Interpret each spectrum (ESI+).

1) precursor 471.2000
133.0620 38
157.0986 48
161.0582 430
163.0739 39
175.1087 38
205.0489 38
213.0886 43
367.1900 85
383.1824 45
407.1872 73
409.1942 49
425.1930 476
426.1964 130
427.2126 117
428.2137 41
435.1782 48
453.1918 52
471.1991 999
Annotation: C26H30O8, [M+H]+: Limonin or an isomer (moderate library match). C1OC(=O)CC2OC(C)(C)C3CC(=O)C4(C)C(CCC5(C)C(c6ccoc6)OC(=O)C6OC654)C123. Class: Prenol lipids. tR 4.8 min.
Peaks: 157.0986: C12H13+ | 161.0582: C10H9O2+ | 163.0739: C10H11O2+ | 205.0489: C11H9O4+ | 213.0886: C14H13O2+ | 367.1900: C23H27O4+ loss of C3H4O4 | 383.1824: C23H27O5+ loss of C3H4O3 | 425.1930: C25H29O6+ loss of CH2O2 | 435.1782: C26H27O6+ loss of 2 H2O | 471.1991: C26H31O8+ precursor

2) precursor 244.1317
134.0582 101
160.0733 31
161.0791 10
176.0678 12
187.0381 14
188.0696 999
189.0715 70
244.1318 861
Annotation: Ion C15H18NO2+, likely [M+H]+ of C15H17NO2; structure open. Likely class: Quinolines and derivatives. tR 4.9 min.
Candidates for C15H17NO2 [M+H]+, with the chance of each: 20% Cn1c(=O)c2c(c3ccccc31)OC(C)(C)CC2 | 80% something else
Peaks: 134.0582: C8H8NO+ loss of C7H10O | 188.0696: C11H10NO2+ loss of C4H8 | 244.1318: C15H18NO2+ precursor

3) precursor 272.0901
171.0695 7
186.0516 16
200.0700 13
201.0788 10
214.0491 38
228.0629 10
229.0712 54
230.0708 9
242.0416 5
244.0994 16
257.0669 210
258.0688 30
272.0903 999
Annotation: Ion C15H14NO4+, likely [M+H]+ of C15H13NO4; structure open. tR 5.0 min.
Peaks: 200.0700: C12H10NO2+ loss of C3H4O2 | 214.0491: C12H8NO3+ loss of C3H6O | 228.0629: C13H10NO3+ loss of C2H4O | 272.0903: C15H14NO4+ precursor

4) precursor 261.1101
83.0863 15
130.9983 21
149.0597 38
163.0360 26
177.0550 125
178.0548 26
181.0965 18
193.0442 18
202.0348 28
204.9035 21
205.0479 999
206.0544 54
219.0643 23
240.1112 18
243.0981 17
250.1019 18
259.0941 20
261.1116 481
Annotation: Ion C15H17O4+, likely [M+H]+ of C15H16O4; structure open. Likely class: Coumarins and derivatives. tR 5.3 min.
Peaks: 205.0479: C11H9O4+ loss of C4H8 | 261.1116: C15H17O4+ precursor

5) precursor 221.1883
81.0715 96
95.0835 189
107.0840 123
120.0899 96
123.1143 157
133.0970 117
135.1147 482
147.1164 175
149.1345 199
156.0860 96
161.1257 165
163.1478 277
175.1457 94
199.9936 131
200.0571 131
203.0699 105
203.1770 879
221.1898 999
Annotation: The ion is C15H25O+. tR 5.4 min.
Peaks: 95.0835: C7H11+ loss of C8H14O | 107.0840: C8H11+ loss of C7H14O | 135.1147: C10H15+ loss of C5H10O | 147.1164: C11H15+ loss of C4H10O | 163.1478: C12H19+ loss of C3H6O | 175.1457: C13H19+ loss of C2H6O | 203.1770: C15H23+ loss of H2O | 221.1898: C15H25O+ precursor

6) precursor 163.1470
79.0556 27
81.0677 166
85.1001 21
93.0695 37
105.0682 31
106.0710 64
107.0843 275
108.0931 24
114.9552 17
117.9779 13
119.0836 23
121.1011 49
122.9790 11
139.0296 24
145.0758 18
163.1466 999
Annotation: The ion is C12H19+. tR 5.4 min.
Peaks: 85.1001: C6H13+ loss of C6H6 | 93.0695: C7H9+ loss of C5H10 | 105.0682: C8H9+ loss of C4H10 | 107.0843: C8H11+ loss of C4H8 | 119.0836: C9H11+ loss of C3H8 | 121.1011: C9H13+ loss of C3H6 | 163.1466: C12H19+ precursor

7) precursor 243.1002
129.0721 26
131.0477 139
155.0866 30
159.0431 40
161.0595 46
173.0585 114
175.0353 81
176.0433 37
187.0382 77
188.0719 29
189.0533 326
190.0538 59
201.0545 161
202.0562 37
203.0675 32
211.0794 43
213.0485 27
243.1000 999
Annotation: The ion is C15H15O3+. Likely class: Coumarins and derivatives. tR 5.4 min.
Peaks: 131.0477: C9H7O+ loss of C6H8O2 | 159.0431: C10H7O2+ loss of C5H8O | 161.0595: C10H9O2+ loss of C5H6O | 173.0585: C11H9O2+ loss of C4H6O | 187.0382: C11H7O3+ loss of C4H8 | 189.0533: C11H9O3+ loss of C4H6 | 201.0545: C12H9O3+ loss of C3H6 | 203.0675: C12H11O3+ loss of C3H4 | 243.1000: C15H15O3+ precursor

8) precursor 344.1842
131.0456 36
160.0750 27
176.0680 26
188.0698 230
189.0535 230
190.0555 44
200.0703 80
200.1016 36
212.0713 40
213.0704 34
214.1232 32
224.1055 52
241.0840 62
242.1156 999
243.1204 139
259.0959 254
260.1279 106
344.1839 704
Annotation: The ion is C20H26NO4+. Likely class: Quinolines and derivatives. tR 5.5 min.
Peaks: 188.0698: C11H10NO2+ loss of C9H16O2 | 189.0535: C11H9O3+ loss of C9H17NO | 200.0703: C12H10NO2+ loss of C8H16O2 | 224.1055: C15H14NO+ loss of C5H12O3 | 241.0840: C15H13O3+ loss of C5H13NO | 242.1156: C15H16NO2+ loss of C5H10O2 | 259.0959: C15H15O4+ loss of C5H11N | 260.1279: C15H18NO3+ loss of C5H8O | 344.1839: C20H26NO4+ precursor

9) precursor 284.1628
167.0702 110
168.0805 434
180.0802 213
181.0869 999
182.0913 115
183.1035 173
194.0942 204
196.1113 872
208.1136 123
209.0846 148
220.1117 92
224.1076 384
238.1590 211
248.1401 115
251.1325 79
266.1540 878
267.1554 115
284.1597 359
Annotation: Ion C18H22NO2+, likely [M+H]+ of C18H21NO2; structure open. tR 5.7 min.
Peaks: 168.0805: C12H10N+ loss of C6H12O2 | 180.0802: C13H10N+ loss of C5H12O2 | 194.0942: C14H12N+ loss of C4H10O2 | 196.1113: C14H14N+ loss of C4H8O2 | 220.1117: C16H14N+ loss of C2H8O2 | 238.1590: C17H20N+ loss of CH2O2 | 248.1401: C18H18N+ loss of 2 H2O | 266.1540: C18H20NO+ loss of H2O | 284.1597: C18H22NO2+ precursor

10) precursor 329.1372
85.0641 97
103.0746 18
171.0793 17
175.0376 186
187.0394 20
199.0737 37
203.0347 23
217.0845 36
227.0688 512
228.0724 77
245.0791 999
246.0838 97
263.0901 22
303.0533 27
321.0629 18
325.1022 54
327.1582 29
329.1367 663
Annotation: The ion is C19H21O5+. Likely class: Coumarins and derivatives. tR 5.9 min.
Candidates for C19H22O6 [M+H-H2O]+, with the chance of each: 13% CC(C)CC(=O)OC1C(O)c2c(ccc3ccc(=O)oc23)OC1(C)C | 87% something else
Peaks: 85.0641: C5H9O+ | 175.0376: C10H7O3+ loss of C9H14O2 | 227.0688: C14H11O3+ loss of C5H10O2 | 245.0791: C14H13O4+ loss of C5H8O | 329.1367: C19H21O5+ precursor

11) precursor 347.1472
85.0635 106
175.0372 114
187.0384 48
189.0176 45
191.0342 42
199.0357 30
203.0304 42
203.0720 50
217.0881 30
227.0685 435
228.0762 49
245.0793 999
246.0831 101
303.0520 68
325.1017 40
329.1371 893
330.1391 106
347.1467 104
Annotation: Ion C19H23O6+, likely [M+H]+ of C19H22O6; structure open. Likely class: Coumarins and derivatives. tR 5.9 min.
Candidates for C19H22O6 [M+H]+, with the chance of each: 47% CC(C)CC(=O)OC1C(O)c2c(ccc3ccc(=O)oc23)OC1(C)C | 8% CCC(C)C(=O)OC1C(O)c2c(ccc3ccc(=O)oc23)OC1(C)C | 3% CC(C)CC(=O)OC1c2c(ccc3ccc(=O)oc23)OC(C)(C)C1O | 42% something else
Peaks: 85.0635: C5H9O+ | 175.0372: C10H7O3+ loss of C9H16O3 | 187.0384: C11H7O3+ loss of C8H16O3 | 227.0685: C14H11O3+ loss of C5H12O3 | 245.0793: C14H13O4+ loss of C5H10O2 | 329.1371: C19H21O5+ loss of H2O | 347.1467: C19H23O6+ precursor

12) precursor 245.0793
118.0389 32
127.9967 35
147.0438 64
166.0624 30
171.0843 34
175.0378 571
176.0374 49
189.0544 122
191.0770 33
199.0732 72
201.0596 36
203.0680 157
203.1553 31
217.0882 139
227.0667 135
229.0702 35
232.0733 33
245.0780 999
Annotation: The ion is C14H13O4+. Likely class: Coumarins and derivatives. May be an in-source fragment. tR 5.9 min.
Peaks: 147.0438: C9H7O2+ loss of C5H6O2 | 175.0378: C10H7O3+ loss of C4H6O | 189.0544: C11H9O3+ loss of C3H4O | 199.0732: C13H11O2+ loss of CH2O2 | 203.0680: C12H11O3+ loss of C2H2O | 227.0667: C14H11O3+ loss of H2O | 245.0780: C14H13O4+ precursor

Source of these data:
Source: Citrus sinensis
MS platform: maXis 4G
Study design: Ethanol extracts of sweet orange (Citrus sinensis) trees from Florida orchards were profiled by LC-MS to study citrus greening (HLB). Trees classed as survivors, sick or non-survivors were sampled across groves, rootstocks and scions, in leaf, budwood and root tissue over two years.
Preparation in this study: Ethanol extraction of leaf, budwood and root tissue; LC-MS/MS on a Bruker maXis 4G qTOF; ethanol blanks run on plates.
Sample metadata: genotype: rootstock Swingle; material: Budwood; disease rating: 3; setting: orchard grove; extract: ethanol; strain: Valencia scion
Data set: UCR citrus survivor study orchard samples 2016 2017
